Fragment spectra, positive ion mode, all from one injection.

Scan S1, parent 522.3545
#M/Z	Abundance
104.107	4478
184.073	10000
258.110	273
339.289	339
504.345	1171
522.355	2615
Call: [M+H]+ of LPC 18:1, C26H52NO7P (rule-based lipid annotation). tR 7.9 min.
Assigned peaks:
104.107 = C5H14NO+
184.073 = C5H15NO4P+
504.345 = C26H51NO6P+ (loss of H2O)
522.355 = precursor

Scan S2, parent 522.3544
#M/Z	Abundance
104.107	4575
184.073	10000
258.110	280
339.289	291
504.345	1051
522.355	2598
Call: lysophosphatidylcholine; LPC 18:1; C26H52NO7P; [M+H]+. Double-bond position and branching are not determined. tR 8.0 min.
Assigned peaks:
104.107 = C5H14NO+
184.073 = C5H15NO4P+
504.345 = C26H51NO6P+ (loss of H2O)
522.355 = precursor

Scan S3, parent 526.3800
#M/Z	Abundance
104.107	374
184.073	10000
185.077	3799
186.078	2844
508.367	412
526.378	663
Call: Unassigned. tR 8.7 min.

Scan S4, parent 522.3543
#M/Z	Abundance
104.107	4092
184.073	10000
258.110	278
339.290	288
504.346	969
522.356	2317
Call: LPC 18:1, C26H52NO7P, [M+H]+; lysophosphatidylcholine by its class-specific fragments. tR 8.4 min.
Assigned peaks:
104.107 = C5H14NO+
184.073 = C5H15NO4P+
504.346 = C26H51NO6P+ (loss of H2O)
522.356 = precursor

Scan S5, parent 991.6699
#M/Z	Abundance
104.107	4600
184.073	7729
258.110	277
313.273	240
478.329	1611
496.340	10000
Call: Composition C48H101N2O14P2+; not identified further. Class: Glycerophospholipids. Confidence 0.99. tR 7.6 min.
Assigned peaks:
104.107 = C5H14NO+
184.073 = C5H15NO4P+

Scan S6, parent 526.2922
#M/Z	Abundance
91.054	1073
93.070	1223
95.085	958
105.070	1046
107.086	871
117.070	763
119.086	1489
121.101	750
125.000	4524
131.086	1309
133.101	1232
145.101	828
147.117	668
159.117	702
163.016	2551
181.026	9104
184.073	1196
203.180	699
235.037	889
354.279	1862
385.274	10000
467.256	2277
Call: Composition C27H45NO7P+; not identified further. Class: Glycerophospholipids. Confidence 1.00. tR 6.7 min.
Assigned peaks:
91.054 = C7H7+
93.070 = C7H9+
95.085 = C7H11+
105.070 = C8H9+
107.086 = C8H11+
117.070 = C9H9+
119.086 = C9H11+
121.101 = C9H13+
125.000 = C2H6O4P+
131.086 = C10H11+
133.101 = C10H13+
145.101 = C11H13+
147.117 = C11H15+
159.117 = C12H15+
163.016 = C5H8O4P+
181.026 = C5H10O5P+
184.073 = C5H15NO4P+
203.180 = C15H23+
235.037 = C8H12O6P+
354.279 = C24H36NO+
385.274 = C25H37O3+
467.256 = C25H40O6P+ (loss of C2H5NO)

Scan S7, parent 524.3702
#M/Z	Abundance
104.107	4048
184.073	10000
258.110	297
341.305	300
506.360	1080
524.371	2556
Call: Level 3: LPC 18:0 | C26H54NO7P | [M+H]+. tR 9.8 min.
Assigned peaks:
104.107 = C5H14NO+
184.073 = C5H15NO4P+
506.360 = C26H53NO6P+ (loss of H2O)
524.371 = precursor

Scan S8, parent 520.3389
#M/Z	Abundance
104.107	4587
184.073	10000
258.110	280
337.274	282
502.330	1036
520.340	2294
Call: Fragments are those of a lysophosphatidylcholine. Mass fits LPC 18:2, C26H50NO7P, as [M+H]+. Double-bond position and branching are not determined. tR 7.1 min.
Assigned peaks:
104.107 = C5H14NO+
184.073 = C5H15NO4P+
502.330 = C26H49NO6P+ (loss of H2O)
520.340 = precursor

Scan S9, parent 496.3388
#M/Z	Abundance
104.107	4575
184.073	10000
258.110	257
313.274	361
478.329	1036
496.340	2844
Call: Level 3: LPC 16:0 | C24H50NO7P | [M+H]+. tR 7.8 min.
Assigned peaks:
104.107 = C5H14NO+
184.073 = C5H15NO4P+
478.329 = C24H49NO6P+ (loss of H2O)
496.340 = precursor

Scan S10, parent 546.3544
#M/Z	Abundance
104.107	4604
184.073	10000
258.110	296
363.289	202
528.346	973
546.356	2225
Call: [M+H]+ of LPC 20:3, C28H52NO7P (rule-based lipid annotation). tR 7.3 min.
Assigned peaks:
104.107 = C5H14NO+
184.073 = C5H15NO4P+
528.346 = C28H51NO6P+ (loss of H2O)
546.356 = precursor

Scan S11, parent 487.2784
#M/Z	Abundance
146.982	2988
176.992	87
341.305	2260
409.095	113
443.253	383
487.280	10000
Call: C23H45NaO7P+; most likely C23H45O7P as [M+Na]+. No structure assigned. Class: Glycerophospholipids. Confidence 0.90. tR 9.1 min.
Possible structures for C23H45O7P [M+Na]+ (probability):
CCCCCCCCCCCCCCCCCC(=O)OCC(O)COP1(=O)OCCO1 (in silico): 0.19
none of these: 0.81
Assigned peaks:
146.982 = C2H5NaO4P+
341.305 = C21H41O3+
443.253 = C21H41NaO6P+ (loss of C2H4O)
487.280 = precursor

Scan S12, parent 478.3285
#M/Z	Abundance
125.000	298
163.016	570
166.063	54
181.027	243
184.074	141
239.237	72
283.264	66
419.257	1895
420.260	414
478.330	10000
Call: Composition C24H49NO6P+; not identified further. Class: Glycerophospholipids. Confidence 0.99. tR 7.5 min.
Assigned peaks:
125.000 = C2H6O4P+
163.016 = C5H8O4P+
181.027 = C5H10O5P+
184.074 = C5H15NO4P+
419.257 = C21H40O6P+ (loss of C3H9N)
478.330 = precursor

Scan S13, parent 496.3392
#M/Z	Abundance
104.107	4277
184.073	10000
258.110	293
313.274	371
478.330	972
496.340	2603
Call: Level 3: LPC 16:0 | C24H50NO7P | [M+H]+. tR 8.3 min.
Assigned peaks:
104.107 = C5H14NO+
184.073 = C5H15NO4P+
478.330 = C24H49NO6P+ (loss of H2O)
496.340 = precursor

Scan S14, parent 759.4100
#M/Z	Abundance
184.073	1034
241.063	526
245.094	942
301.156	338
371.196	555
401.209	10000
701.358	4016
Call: No annotation. tR 8.5 min.

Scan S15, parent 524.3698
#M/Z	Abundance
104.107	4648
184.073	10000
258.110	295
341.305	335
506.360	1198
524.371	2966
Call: Lipid: LPC 18:0 (C26H54NO7P, [M+H]+). tR 9.2 min.
Assigned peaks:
104.107 = C5H14NO+
184.073 = C5H15NO4P+
506.360 = C26H53NO6P+ (loss of H2O)
524.371 = precursor

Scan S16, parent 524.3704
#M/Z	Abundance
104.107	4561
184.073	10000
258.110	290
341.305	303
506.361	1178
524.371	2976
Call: lysophosphatidylcholine; LPC 18:0; C26H54NO7P; [M+H]+. tR 9.3 min.
Assigned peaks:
104.107 = C5H14NO+
184.073 = C5H15NO4P+
506.361 = C26H53NO6P+ (loss of H2O)
524.371 = precursor

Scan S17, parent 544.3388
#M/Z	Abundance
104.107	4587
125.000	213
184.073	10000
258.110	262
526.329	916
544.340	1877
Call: Lipid: LPC 20:4 (C28H50NO7P, [M+H]+). Double-bond position and branching are not determined. tR 6.7 min.
Assigned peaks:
104.107 = C5H14NO+
184.073 = C5H15NO4P+
526.329 = C28H49NO6P+ (loss of H2O)
544.340 = precursor

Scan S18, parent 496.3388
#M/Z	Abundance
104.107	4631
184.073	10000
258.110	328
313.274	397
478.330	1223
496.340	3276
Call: lysophosphatidylcholine; LPC 16:0; C24H50NO7P; [M+H]+. The spectrum gives chain length, not branching or attachment site. tR 7.4 min.
Assigned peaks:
104.107 = C5H14NO+
184.073 = C5H15NO4P+
478.330 = C24H49NO6P+ (loss of H2O)
496.340 = precursor

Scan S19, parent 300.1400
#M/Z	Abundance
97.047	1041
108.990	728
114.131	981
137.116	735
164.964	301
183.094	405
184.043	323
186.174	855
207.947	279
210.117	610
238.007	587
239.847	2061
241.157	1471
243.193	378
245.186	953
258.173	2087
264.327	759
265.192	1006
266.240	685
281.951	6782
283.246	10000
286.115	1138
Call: No annotation. tR 9.6 min.

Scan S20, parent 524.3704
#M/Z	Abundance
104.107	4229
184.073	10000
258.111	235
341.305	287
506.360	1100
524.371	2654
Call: lysophosphatidylcholine; LPC 18:0; C26H54NO7P; [M+H]+. tR 9.6 min.
Assigned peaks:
104.107 = C5H14NO+
184.073 = C5H15NO4P+
506.360 = C26H53NO6P+ (loss of H2O)
524.371 = precursor

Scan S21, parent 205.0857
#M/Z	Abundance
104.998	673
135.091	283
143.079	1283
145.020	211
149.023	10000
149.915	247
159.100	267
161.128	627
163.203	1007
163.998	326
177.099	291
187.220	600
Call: Composition C12H13O3+; not identified further. Confidence 0.92. tR 10.3 min.
Assigned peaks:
149.023 = C8H5O3+ (loss of C4H8)

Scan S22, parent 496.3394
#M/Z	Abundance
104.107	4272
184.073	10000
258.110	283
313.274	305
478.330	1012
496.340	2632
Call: Fragments are those of a lysophosphatidylcholine. Mass fits LPC 16:0, C24H50NO7P, as [M+H]+. Branching and the place of the chain on the backbone are not determined. tR 8.4 min.
Assigned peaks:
104.107 = C5H14NO+
184.073 = C5H15NO4P+
478.330 = C24H49NO6P+ (loss of H2O)
496.340 = precursor

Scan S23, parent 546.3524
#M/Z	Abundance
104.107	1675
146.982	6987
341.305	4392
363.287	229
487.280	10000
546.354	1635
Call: C26H54NO7P, seen as [M+Na]+: LPC 18:0. Belongs to lysophosphatidylcholine. tR 8.9 min.
Assigned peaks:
104.107 = C5H14NO+
146.982 = C2H5NaO4P+
341.305 = C21H41O3+
487.280 = C23H45NaO7P+ (loss of C3H9N)
546.354 = precursor

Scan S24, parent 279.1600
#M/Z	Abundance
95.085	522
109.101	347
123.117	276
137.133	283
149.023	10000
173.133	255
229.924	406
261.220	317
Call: [M+H]+ of C16H22O4. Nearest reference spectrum Dibutyl phthalate, CCCCOC(=O)c1ccccc1C(=O)OCCCC; the fit is partial, so an isomer is as likely. (Benzenoids > Benzene and substituted derivatives). tR 8.3 min.
Assigned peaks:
95.085 = C7H11+
109.101 = C8H13+
123.117 = C9H15+
137.133 = C10H17+
149.023 = C8H5O3+

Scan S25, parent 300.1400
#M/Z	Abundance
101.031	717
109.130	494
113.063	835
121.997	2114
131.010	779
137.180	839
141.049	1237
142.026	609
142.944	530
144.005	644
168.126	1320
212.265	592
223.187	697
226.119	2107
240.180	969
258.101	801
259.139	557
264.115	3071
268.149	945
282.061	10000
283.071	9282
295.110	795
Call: No confident match or formula. tR 9.8 min.

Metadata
Mass spectrometer: LTQ Velos ETD
Run type: pooled QC
Method: LC-MS/MS lipidomics positive mode
Project: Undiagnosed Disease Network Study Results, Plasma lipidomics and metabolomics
